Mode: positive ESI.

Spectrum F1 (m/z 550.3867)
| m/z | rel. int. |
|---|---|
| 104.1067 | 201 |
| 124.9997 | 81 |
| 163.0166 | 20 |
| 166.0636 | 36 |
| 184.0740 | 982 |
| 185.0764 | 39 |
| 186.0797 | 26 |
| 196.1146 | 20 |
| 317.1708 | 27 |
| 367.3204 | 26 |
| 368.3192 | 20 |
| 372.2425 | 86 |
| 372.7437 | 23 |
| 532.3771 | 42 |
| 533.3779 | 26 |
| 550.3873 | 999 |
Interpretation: Level 3: LPC 20:1 | C28H56NO7P | [M+H]+. The chain is known only by its carbons and double bonds. It comes off at 8.2 min.
Peak formulas, by exact mass: 104.1067 C5H14NO+ | 124.9997 C2H6O4P+ | 184.0740 C5H15NO4P+ | 532.3771 C28H55NO6P+ (loss of H2O) | 550.3873 C28H57NO7P+ precursor

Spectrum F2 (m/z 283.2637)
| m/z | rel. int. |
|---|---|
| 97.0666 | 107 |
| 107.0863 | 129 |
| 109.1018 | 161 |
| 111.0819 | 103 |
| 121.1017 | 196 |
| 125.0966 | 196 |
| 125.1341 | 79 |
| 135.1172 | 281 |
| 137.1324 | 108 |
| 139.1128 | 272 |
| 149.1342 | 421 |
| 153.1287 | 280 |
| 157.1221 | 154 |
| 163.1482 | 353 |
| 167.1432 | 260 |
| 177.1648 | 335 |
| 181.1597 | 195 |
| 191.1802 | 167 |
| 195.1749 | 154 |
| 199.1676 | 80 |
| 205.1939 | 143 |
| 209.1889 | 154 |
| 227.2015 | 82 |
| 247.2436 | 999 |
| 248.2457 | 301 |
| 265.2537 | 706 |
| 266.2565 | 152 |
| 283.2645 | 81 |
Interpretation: The ion is C18H35O2+. It comes off at 8.1 min.
Peak formulas, by exact mass: 107.0863 C8H11+ | 109.1018 C8H13+ | 111.0819 C7H11O+ | 121.1017 C9H13+ | 125.0966 C8H13O+ | 125.1341 C9H17+ | 135.1172 C10H15+ | 137.1324 C10H17+ | 139.1128 C9H15O+ | 153.1287 C10H17O+ | 157.1221 C9H17O2+ | 167.1432 C11H19O+ | 181.1597 C12H21O+ | 195.1749 C13H23O+ (loss of C5H12O) | 205.1939 C15H25+ (loss of C3H10O2) | 209.1889 C14H25O+ (loss of C4H10O) | 227.2015 C14H27O2+ (loss of C4H8) | 247.2436 C18H31+ (loss of 2 H2O) | 265.2537 C18H33O+ (loss of H2O) | 283.2645 C18H35O2+ precursor

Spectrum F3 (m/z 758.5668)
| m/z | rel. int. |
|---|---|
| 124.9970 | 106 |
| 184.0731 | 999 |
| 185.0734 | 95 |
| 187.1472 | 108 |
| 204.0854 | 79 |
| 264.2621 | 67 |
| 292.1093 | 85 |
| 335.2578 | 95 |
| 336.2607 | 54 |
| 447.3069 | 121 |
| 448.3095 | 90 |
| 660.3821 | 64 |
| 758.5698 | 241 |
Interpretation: [M+H]+ of PC 34:2, C42H80NO8P (rule-based lipid annotation). It comes off at 10.4 min.
Peak formulas, by exact mass: 184.0731 C5H15NO4P+ | 187.1472 C14H19+ | 204.0854 C8H14NO5+ | 292.1093 C15H19NO3P+ | 335.2578 C21H35O3+ | 758.5698 C42H81NO8P+ precursor

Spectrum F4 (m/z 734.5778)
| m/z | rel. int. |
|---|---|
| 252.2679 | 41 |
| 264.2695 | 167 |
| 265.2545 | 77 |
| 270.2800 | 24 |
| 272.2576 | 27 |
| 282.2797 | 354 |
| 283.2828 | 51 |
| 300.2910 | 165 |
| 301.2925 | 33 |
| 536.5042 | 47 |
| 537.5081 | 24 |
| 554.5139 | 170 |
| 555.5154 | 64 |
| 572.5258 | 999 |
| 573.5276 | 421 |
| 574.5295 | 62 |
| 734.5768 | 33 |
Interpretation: C40H80NO10+; most likely C40H79NO10 as [M+H]+. No structure assigned. It comes off at 11.4 min.
Peak formulas, by exact mass: 252.2679 C17H34N+ | 264.2695 C18H34N+ | 265.2545 C18H33O+ | 282.2797 C18H36NO+ | 300.2910 C18H38NO2+ | 536.5042 C34H66NO3+ | 554.5139 C34H68NO4+ | 572.5258 C34H70NO5+ | 734.5768 C40H80NO10+ precursor

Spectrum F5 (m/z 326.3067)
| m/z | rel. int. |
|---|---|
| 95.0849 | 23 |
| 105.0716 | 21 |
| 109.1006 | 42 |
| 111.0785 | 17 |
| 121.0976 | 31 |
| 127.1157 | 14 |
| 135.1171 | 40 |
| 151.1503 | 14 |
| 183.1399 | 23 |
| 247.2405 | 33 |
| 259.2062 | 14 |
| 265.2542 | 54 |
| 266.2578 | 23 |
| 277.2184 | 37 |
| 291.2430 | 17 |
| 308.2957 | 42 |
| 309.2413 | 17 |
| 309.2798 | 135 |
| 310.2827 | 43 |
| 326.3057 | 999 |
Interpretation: Lipid NAE 18:1 (C20H39NO2, [M+H]+); chains and positions are not fixed. It comes off at 8.8 min.
Peak formulas, by exact mass: 95.0849 C7H11+ | 109.1006 C8H13+ | 135.1171 C10H15+ | 183.1399 C11H19O2+ | 247.2405 C18H31+ (loss of C2H9NO2) | 265.2542 C18H33O+ (loss of C2H7NO) | 308.2957 C20H38NO+ (loss of H2O) | 309.2798 C20H37O2+ (loss of NH3) | 326.3057 C20H40NO2+ precursor

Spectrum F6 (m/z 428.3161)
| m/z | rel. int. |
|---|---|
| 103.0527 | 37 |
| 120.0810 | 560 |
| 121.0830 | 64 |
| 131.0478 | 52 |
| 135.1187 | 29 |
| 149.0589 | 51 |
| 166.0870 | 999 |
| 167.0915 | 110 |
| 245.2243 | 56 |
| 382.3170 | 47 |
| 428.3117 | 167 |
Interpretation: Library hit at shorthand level: FA 18:2 amide of phenylalanine | C27H41NO3 | [M+H]+. The chain is known only by its carbons and double bonds. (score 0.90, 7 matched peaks). It comes off at 9.4 min.
Peak formulas, by exact mass: 120.0810 C8H10N+ | 149.0589 C9H9O2+ | 166.0870 C9H12NO2+ | 428.3117 C27H42NO3+ precursor

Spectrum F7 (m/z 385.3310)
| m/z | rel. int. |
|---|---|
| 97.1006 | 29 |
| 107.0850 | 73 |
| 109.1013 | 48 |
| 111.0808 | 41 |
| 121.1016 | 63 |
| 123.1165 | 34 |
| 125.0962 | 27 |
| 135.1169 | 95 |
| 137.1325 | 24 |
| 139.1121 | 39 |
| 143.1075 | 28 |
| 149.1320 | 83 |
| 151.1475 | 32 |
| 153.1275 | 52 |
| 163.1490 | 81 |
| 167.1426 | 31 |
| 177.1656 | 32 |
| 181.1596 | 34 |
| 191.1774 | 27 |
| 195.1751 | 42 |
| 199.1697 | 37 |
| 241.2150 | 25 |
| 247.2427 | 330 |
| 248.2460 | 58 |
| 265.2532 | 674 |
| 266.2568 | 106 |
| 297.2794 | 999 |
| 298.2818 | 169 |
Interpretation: Level 3: related to the [M+H]+ ion of Methyl 12-hydroxyoctadecanoate, CCCCCCC(O)CCCCCCCCCCC(=O)OC, with +C4H6O (+70.0419 Da). That gives C23H44O4 ([M+H]+). The link is tentative. It comes off at 11.5 min.
Peak formulas, by exact mass: 97.1006 C7H13+ | 107.0850 C8H11+ | 109.1013 C8H13+ | 111.0808 C7H11O+ | 121.1016 C9H13+ | 123.1165 C9H15+ | 125.0962 C8H13O+ | 135.1169 C10H15+ | 137.1325 C10H17+ | 139.1121 C9H15O+ | 143.1075 C8H15O2+ | 149.1320 C11H17+ | 151.1475 C11H19+ | 153.1275 C10H17O+ | 163.1490 C12H19+ | 167.1426 C11H19O+ | 177.1656 C13H21+ | 181.1596 C12H21O+ | 195.1751 C13H23O+ | 199.1697 C12H23O2+ | 241.2150 C15H29O2+ | 265.2532 C18H33O+ | 297.2794 C19H37O2+ (loss of C4H8O2)

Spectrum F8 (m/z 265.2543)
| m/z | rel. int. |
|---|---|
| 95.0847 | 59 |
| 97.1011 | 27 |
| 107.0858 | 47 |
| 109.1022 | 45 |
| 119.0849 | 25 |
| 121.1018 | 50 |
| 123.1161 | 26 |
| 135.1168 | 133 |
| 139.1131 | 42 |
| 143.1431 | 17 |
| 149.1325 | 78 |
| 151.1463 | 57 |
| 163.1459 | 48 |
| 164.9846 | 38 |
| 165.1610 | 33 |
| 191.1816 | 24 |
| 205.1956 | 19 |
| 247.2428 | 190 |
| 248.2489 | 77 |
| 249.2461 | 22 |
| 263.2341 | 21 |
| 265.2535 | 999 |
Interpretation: The ion is C18H33O+. It comes off at 9.3 min.
Peak formulas, by exact mass: 95.0847 C7H11+ | 97.1011 C7H13+ | 107.0858 C8H11+ | 109.1022 C8H13+ | 119.0849 C9H11+ | 121.1018 C9H13+ | 123.1161 C9H15+ | 135.1168 C10H15+ | 139.1131 C9H15O+ | 143.1431 C9H19O+ | 149.1325 C11H17+ | 205.1956 C15H25+ (loss of C3H8O) | 247.2428 C18H31+ (loss of H2O) | 265.2535 C18H33O+ precursor

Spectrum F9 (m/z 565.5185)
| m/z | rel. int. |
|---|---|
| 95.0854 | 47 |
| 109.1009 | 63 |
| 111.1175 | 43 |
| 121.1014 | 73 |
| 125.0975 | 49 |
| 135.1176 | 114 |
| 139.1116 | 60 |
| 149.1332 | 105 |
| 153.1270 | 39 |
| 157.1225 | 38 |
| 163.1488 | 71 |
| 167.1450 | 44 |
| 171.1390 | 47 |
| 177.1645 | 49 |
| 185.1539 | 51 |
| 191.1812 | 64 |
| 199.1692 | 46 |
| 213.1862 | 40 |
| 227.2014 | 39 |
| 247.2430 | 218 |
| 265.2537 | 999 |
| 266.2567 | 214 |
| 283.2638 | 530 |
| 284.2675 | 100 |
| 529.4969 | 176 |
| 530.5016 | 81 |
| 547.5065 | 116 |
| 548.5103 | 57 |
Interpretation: The ion is C36H69O4+. Likely class: Fatty Acyls. It comes off at 10.2 min.
Peak formulas, by exact mass: 95.0854 C7H11+ | 109.1009 C8H13+ | 111.1175 C8H15+ | 121.1014 C9H13+ | 125.0975 C8H13O+ | 135.1176 C10H15+ | 139.1116 C9H15O+ | 149.1332 C11H17+ | 163.1488 C12H19+ | 171.1390 C10H19O2+ | 177.1645 C13H21+ | 185.1539 C11H21O2+ | 191.1812 C14H23+ | 199.1692 C12H23O2+ | 247.2430 C18H31+ | 265.2537 C18H33O+ | 283.2638 C18H35O2+ | 529.4969 C36H65O2+ (loss of 2 H2O) | 547.5065 C36H67O3+ (loss of H2O)

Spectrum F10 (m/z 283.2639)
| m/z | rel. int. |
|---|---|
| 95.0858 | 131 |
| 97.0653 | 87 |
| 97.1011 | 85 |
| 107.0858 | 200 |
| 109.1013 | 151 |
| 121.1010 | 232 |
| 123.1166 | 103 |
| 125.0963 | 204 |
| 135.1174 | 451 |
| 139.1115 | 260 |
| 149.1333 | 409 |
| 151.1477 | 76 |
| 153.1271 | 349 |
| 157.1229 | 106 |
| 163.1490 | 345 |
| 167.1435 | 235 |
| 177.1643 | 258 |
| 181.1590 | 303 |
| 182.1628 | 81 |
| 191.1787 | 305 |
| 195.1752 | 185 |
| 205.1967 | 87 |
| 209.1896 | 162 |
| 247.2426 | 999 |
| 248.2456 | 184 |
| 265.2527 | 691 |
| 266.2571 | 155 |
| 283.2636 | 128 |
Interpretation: The ion is C18H35O2+. It comes off at 10.1 min.
Peak formulas, by exact mass: 95.0858 C7H11+ | 97.0653 C6H9O+ | 97.1011 C7H13+ | 107.0858 C8H11+ | 109.1013 C8H13+ | 121.1010 C9H13+ | 123.1166 C9H15+ | 125.0963 C8H13O+ | 135.1174 C10H15+ | 139.1115 C9H15O+ | 149.1333 C11H17+ | 151.1477 C11H19+ | 153.1271 C10H17O+ | 157.1229 C9H17O2+ | 167.1435 C11H19O+ | 181.1590 C12H21O+ | 195.1752 C13H23O+ (loss of C5H12O) | 205.1967 C15H25+ (loss of C3H10O2) | 209.1896 C14H25O+ (loss of C4H10O) | 247.2426 C18H31+ (loss of 2 H2O) | 265.2527 C18H33O+ (loss of H2O) | 283.2636 C18H35O2+ precursor

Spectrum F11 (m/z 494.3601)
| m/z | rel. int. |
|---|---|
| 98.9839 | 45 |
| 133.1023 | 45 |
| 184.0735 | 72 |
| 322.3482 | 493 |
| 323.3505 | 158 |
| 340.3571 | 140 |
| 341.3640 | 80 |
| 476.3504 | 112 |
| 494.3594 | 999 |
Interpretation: Lipid LPE O-20:1 (C25H52NO6P, [M+H]+); chains and positions are not fixed. It comes off at 9.1 min.
Peak formulas, by exact mass: 98.9839 H4O4P+ | 133.1023 C10H13+ | 184.0735 C5H15NO4P+ | 322.3482 C22H44N+ | 340.3571 C22H46NO+ | 476.3504 C25H51NO5P+ (loss of H2O) | 494.3594 C25H53NO6P+ precursor

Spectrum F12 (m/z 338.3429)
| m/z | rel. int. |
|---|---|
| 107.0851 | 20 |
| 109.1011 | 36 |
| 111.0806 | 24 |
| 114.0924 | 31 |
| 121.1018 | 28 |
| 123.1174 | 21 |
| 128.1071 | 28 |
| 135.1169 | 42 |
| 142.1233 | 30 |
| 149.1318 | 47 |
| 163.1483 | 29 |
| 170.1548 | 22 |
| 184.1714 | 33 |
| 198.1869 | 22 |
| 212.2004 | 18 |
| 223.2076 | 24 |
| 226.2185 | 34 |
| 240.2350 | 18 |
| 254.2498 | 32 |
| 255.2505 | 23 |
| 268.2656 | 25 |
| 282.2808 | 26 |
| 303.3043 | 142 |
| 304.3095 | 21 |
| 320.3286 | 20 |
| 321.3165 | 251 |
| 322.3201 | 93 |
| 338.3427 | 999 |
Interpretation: Lipid FA 22:1 amide (C22H43NO, [M+H]+); chains and positions are not fixed. It comes off at 11.2 min.
Peak formulas, by exact mass: 107.0851 C8H11+ | 109.1011 C8H13+ | 111.0806 C7H11O+ | 114.0924 C6H12NO+ | 121.1018 C9H13+ | 123.1174 C9H15+ | 128.1071 C7H14NO+ | 135.1169 C10H15+ | 142.1233 C8H16NO+ | 149.1318 C11H17+ | 163.1483 C12H19+ | 170.1548 C10H20NO+ | 184.1714 C11H22NO+ | 198.1869 C12H24NO+ | 212.2004 C13H26NO+ | 223.2076 C15H27O+ | 226.2185 C14H28NO+ | 254.2498 C16H32NO+ (loss of C6H12) | 268.2656 C17H34NO+ (loss of C5H10) | 282.2808 C18H36NO+ (loss of C4H8) | 303.3043 C22H39+ (loss of H2O + NH3) | 321.3165 C22H41O+ (loss of NH3) | 338.3427 C22H44NO+ precursor

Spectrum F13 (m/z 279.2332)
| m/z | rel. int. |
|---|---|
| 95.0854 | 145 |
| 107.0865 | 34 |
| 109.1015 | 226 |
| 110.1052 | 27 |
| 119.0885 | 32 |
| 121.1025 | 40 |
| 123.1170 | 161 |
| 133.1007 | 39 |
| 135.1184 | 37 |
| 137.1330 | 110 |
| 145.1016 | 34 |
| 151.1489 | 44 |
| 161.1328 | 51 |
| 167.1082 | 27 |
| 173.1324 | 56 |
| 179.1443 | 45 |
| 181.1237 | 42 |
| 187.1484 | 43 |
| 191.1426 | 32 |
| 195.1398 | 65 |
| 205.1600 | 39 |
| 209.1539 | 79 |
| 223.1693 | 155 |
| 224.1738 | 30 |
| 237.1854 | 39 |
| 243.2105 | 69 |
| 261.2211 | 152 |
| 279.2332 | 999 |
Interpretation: The ion is C18H31O2+. It comes off at 8.9 min.
Peak formulas, by exact mass: 95.0854 C7H11+ | 107.0865 C8H11+ | 109.1015 C8H13+ | 121.1025 C9H13+ | 123.1170 C9H15+ | 133.1007 C10H13+ | 135.1184 C10H15+ | 137.1330 C10H17+ | 145.1016 C11H13+ | 151.1489 C11H19+ | 161.1328 C12H17+ | 167.1082 C10H15O2+ | 179.1443 C12H19O+ | 181.1237 C11H17O2+ (loss of C7H14) | 191.1426 C13H19O+ (loss of C5H12O) | 195.1398 C12H19O2+ (loss of C6H12) | 205.1600 C14H21O+ (loss of C4H10O) | 209.1539 C13H21O2+ (loss of C5H10) | 223.1693 C14H23O2+ (loss of C4H8) | 237.1854 C15H25O2+ (loss of C3H6) | 243.2105 C18H27+ (loss of 2 H2O) | 261.2211 C18H29O+ (loss of H2O) | 279.2332 C18H31O2+ precursor

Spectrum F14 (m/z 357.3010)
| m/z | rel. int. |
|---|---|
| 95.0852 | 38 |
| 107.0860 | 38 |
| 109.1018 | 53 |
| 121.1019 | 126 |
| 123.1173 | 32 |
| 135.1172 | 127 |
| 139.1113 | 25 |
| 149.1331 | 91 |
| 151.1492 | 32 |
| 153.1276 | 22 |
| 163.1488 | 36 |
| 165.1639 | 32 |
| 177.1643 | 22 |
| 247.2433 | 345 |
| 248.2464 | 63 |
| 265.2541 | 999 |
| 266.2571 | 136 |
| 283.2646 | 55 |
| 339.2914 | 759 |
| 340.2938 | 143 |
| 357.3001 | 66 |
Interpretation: [M+H]+ of MG 18:1, C21H40O4; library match, given at the level the spectrum supports. It comes off at 9.3 min.
Peak formulas, by exact mass: 95.0852 C7H11+ | 107.0860 C8H11+ | 109.1018 C8H13+ | 121.1019 C9H13+ | 123.1173 C9H15+ | 135.1172 C10H15+ | 139.1113 C9H15O+ | 149.1331 C11H17+ | 151.1492 C11H19+ | 153.1276 C10H17O+ | 163.1488 C12H19+ | 165.1639 C12H21+ | 177.1643 C13H21+ | 247.2433 C18H31+ | 265.2541 C18H33O+ (loss of C3H8O3) | 283.2646 C18H35O2+ (loss of C3H6O2) | 339.2914 C21H39O3+ (loss of H2O) | 357.3001 C21H41O4+ precursor

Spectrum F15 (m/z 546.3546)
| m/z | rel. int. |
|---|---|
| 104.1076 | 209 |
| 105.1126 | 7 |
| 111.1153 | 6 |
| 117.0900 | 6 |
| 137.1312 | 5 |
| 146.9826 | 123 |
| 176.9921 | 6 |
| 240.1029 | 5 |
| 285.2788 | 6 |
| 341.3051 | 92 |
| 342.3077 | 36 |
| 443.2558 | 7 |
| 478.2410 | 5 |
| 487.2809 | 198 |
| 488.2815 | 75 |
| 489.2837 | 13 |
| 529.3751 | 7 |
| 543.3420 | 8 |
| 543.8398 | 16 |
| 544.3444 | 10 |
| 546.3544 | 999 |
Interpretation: [M+Na]+ of C26H54NO7P. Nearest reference: LPC 18:0; the fit is partial. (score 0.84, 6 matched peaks). It comes off at 7.9 min.
Peak formulas, by exact mass: 104.1076 C5H14NO+ | 146.9826 C2H5NaO4P+ | 176.9921 C3H7NaO5P+ | 341.3051 C21H41O3+ | 487.2809 C23H45NaO7P+ (loss of C3H9N) | 546.3544 C26H54NNaO7P+ precursor

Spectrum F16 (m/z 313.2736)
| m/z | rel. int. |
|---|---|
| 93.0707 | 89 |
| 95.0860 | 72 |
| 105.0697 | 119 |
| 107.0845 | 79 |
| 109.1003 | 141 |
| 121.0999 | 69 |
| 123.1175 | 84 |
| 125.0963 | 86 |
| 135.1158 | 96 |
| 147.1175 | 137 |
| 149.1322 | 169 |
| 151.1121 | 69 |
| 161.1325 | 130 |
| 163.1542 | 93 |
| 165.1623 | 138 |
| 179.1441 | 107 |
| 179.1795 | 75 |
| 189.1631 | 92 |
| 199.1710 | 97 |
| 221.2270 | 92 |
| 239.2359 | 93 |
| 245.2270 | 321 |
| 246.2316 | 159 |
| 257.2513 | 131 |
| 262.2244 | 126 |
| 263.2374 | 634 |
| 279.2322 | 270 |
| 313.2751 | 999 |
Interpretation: The ion is C19H37O3+. It comes off at 9.2 min.
Peak formulas, by exact mass: 93.0707 C7H9+ | 95.0860 C7H11+ | 105.0697 C8H9+ | 107.0845 C8H11+ | 109.1003 C8H13+ | 123.1175 C9H15+ | 125.0963 C8H13O+ | 135.1158 C10H15+ | 147.1175 C11H15+ | 149.1322 C11H17+ | 151.1121 C10H15O+ | 161.1325 C12H17+ | 179.1795 C13H23+ | 199.1710 C12H23O2+ | 221.2270 C16H29+ (loss of C3H8O3) | 239.2359 C16H31O+ (loss of C3H6O2) | 245.2270 C18H29+ (loss of CH8O3) | 263.2374 C18H31O+ (loss of CH6O2) | 279.2322 C18H31O2+ (loss of CH6O) | 313.2751 C19H37O3+ precursor

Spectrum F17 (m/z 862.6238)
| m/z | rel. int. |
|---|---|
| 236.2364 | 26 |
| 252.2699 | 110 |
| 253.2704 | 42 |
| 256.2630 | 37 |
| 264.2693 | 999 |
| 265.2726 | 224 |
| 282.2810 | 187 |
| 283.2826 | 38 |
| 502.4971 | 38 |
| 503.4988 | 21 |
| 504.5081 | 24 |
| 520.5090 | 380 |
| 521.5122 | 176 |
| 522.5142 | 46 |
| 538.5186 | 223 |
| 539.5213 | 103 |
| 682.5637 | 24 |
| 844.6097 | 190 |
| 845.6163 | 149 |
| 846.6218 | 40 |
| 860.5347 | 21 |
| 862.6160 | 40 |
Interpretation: Hex2Cer 18:1;O2/16:0, C46H87NO13, [M+H]+ (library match). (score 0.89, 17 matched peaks). It comes off at 11.6 min.
Peak formulas, by exact mass: 252.2699 C17H34N+ | 256.2630 C16H34NO+ | 264.2693 C18H34N+ | 282.2810 C18H36NO+ | 502.4971 C34H64NO+ | 520.5090 C34H66NO2+ | 538.5186 C34H68NO3+ | 682.5637 C40H76NO7+

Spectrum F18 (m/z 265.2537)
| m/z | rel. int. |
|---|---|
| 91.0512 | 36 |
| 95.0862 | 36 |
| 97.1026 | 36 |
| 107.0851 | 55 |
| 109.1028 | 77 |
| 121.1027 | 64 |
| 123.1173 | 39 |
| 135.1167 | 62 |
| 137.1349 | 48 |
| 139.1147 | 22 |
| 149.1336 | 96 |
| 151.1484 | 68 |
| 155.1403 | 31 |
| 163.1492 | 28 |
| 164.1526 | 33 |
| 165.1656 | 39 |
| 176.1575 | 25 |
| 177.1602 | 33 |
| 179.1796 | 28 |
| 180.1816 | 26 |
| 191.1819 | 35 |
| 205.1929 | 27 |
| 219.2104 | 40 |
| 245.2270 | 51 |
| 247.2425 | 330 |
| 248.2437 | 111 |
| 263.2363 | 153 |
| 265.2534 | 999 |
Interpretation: The ion is C18H33O+. It comes off at 10.1 min.
Peak formulas, by exact mass: 95.0862 C7H11+ | 97.1026 C7H13+ | 107.0851 C8H11+ | 109.1028 C8H13+ | 121.1027 C9H13+ | 123.1173 C9H15+ | 135.1167 C10H15+ | 149.1336 C11H17+ | 151.1484 C11H19+ | 163.1492 C12H19+ | 179.1796 C13H23+ (loss of C5H10O) | 219.2104 C16H27+ (loss of C2H6O) | 247.2425 C18H31+ (loss of H2O) | 265.2534 C18H33O+ precursor

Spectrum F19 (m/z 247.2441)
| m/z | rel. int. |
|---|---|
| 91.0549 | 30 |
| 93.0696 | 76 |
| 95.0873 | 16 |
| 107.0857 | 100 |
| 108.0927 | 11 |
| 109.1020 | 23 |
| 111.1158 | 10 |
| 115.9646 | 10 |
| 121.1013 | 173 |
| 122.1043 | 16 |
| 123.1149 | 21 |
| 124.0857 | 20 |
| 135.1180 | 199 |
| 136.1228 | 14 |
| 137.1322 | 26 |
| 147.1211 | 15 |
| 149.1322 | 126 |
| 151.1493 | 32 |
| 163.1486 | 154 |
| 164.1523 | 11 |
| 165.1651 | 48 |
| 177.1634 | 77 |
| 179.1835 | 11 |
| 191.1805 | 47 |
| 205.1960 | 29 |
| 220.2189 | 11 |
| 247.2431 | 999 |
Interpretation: The ion is C18H31+. It comes off at 9.6 min.
Peak formulas, by exact mass: 91.0549 C7H7+ | 93.0696 C7H9+ | 107.0857 C8H11+ | 109.1020 C8H13+ | 111.1158 C8H15+ | 121.1013 C9H13+ | 135.1180 C10H15+ | 137.1322 C10H17+ | 149.1322 C11H17+ (loss of C7H14) | 151.1493 C11H19+ (loss of C7H12) | 163.1486 C12H19+ (loss of C6H12) | 165.1651 C12H21+ (loss of C6H10) | 177.1634 C13H21+ (loss of C5H10) | 191.1805 C14H23+ (loss of C4H8) | 205.1960 C15H25+ (loss of C3H6) | 247.2431 C18H31+ precursor

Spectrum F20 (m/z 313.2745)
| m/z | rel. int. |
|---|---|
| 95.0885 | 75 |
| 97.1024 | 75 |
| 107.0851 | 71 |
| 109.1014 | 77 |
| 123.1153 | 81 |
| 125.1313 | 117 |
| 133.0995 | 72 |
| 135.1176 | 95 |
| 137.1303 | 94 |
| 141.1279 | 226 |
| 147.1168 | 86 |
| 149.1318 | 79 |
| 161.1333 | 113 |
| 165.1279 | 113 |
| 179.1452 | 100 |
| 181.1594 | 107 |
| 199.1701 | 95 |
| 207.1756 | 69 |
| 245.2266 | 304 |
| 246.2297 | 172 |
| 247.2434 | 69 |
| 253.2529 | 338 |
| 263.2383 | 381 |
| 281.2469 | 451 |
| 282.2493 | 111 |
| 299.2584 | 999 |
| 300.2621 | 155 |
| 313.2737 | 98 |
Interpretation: C19H37O3+; most likely C19H36O3 as [M+H]+. No structure assigned. It comes off at 9.8 min.
Candidates for C19H36O3 [M+H]+, with the chance of each: 44% Methyl 10-oxooctadecanoate, CCCCCCCCC(=O)CCCCCCCCC(=O)OC | 56% other
Peak formulas, by exact mass: 97.1024 C7H13+ | 107.0851 C8H11+ | 109.1014 C8H13+ | 125.1313 C9H17+ | 135.1176 C10H15+ | 141.1279 C9H17O+ | 147.1168 C11H15+ | 149.1318 C11H17+ | 161.1333 C12H17+ | 165.1279 C11H17O+ | 181.1594 C12H21O+ | 199.1701 C12H23O2+ | 245.2266 C18H29+ (loss of CH8O3) | 247.2434 C18H31+ (loss of CH6O3) | 253.2529 C17H33O+ (loss of C2H4O2) | 263.2383 C18H31O+ (loss of CH6O2) | 281.2469 C18H33O2+ (loss of CH4O) | 299.2584 C18H35O3+ (loss of CH2) | 313.2737 C19H37O3+ precursor

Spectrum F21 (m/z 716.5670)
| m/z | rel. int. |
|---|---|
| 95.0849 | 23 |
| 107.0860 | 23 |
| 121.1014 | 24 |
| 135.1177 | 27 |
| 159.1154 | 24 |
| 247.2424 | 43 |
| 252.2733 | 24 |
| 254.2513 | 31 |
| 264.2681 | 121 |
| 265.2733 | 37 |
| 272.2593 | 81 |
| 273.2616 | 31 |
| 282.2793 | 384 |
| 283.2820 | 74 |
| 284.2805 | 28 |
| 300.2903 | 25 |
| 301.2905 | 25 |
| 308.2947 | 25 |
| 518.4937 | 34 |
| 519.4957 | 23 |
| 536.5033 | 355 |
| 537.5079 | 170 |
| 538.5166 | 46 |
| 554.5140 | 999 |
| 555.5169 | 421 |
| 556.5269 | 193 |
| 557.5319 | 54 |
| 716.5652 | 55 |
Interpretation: Lipid HexCer 34:0;O4 (C40H79NO10, [M+H-H2O]+); chains and positions are not fixed. It comes off at 11.6 min.
Peak formulas, by exact mass: 247.2424 C18H31+ | 264.2681 C18H34N+ | 272.2593 C16H34NO2+ | 282.2793 C18H36NO+ | 536.5033 C34H66NO3+ | 538.5166 C34H68NO3+ | 554.5140 C34H68NO4+ | 556.5269 C34H70NO4+ | 716.5652 C40H78NO9+ precursor

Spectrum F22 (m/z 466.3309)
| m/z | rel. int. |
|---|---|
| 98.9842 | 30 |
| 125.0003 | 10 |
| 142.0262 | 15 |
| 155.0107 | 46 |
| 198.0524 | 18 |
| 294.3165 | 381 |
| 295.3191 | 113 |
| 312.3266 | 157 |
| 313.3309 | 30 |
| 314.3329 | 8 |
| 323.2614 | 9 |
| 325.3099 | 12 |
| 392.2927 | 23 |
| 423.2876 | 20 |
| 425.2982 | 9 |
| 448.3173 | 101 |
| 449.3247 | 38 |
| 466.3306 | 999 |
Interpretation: C23H49NO6P+; most likely C23H48NO6P as [M+H]+. No structure assigned. It comes off at 8.1 min.
Candidates for C23H48NO6P [M+H]+, with the chance of each: 9% CCCCCCCCC=CCCCCCCCCNCCOP(=O)(O)OCC(O)CO (in silico) | 91% other
Peak formulas, by exact mass: 98.9842 H4O4P+ | 155.0107 C3H8O5P+ | 198.0524 C5H13NO5P+ | 294.3165 C20H40N+ | 312.3266 C20H42NO+ | 392.2927 C20H43NO4P+ (loss of C3H6O2) | 423.2876 C21H44O6P+ (loss of C2H5N) | 448.3173 C23H47NO5P+ (loss of H2O) | 466.3306 C23H49NO6P+ precursor

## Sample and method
Source: Homo sapiens
Instrument: maXis
Study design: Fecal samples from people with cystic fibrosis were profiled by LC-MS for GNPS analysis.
Sample metadata: clinical group: cystic fibrosis; material: feces
Data set: CF Fecal study
MassIVE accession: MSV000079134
